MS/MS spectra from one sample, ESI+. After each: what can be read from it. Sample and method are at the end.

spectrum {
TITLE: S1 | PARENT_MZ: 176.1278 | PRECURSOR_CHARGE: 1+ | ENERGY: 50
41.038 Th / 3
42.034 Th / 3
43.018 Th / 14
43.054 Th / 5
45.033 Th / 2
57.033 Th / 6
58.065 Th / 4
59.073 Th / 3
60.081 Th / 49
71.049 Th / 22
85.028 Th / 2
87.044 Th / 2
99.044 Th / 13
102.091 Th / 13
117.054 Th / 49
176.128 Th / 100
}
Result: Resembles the [M+H]+ spectrum of Carnitine (C[N+](C)(C)CC(O)CC(=O)[O-], m/z 162.1125); the precursor differs by +CH2. Ion C8H18NO3+, neutral C8H17NO3. Most simply one more CH2 (methylated form or homolog), position undetermined. Observed at 6.8 min.
Fragment ions: 41.038 C3H5+ (loss of C5H13NO3); 43.018 C2H3O+ (loss of C6H15NO2); 43.054 C3H7+ (loss of C5H11NO3); 57.033 C3H5O+ (loss of C5H13NO2); 58.065 C3H8N+ (loss of C5H10O3); 60.081 C3H10N+ (loss of C5H8O3); 71.049 C4H7O+ (loss of C4H11NO2); 85.028 C4H5O2+ (loss of C4H13NO); 99.044 C5H7O2+ (loss of C3H11NO); 102.091 C5H12NO+ (loss of C3H6O2); 117.054 C5H9O3+ (loss of C3H9N); 176.128 precursor

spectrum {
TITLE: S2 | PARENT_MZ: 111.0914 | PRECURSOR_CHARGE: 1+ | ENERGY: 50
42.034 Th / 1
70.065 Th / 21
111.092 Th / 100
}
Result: The ion is C6H11N2+. Observed at 6.8 min.
Fragment ions: 42.034 C2H4N+ (loss of C4H7N); 70.065 C4H8N+ (loss of C2H3N); 111.092 precursor

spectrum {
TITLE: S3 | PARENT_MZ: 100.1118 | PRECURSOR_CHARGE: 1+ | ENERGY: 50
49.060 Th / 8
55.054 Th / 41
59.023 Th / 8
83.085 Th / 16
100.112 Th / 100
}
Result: The ion is C6H14N+. Observed at 6.8 min.
Fragment ions: 55.054 C4H7+ (loss of C2H7N); 83.085 C6H11+ (loss of NH3); 100.112 precursor

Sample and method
Sample origin: Homo sapiens (uninfected)
MS platform: Thermo Orbitrap Exploris 240
Treatment: vehicle (DMSO)
Material: red blood cells
Health: uninfected
Time: 12 h
Run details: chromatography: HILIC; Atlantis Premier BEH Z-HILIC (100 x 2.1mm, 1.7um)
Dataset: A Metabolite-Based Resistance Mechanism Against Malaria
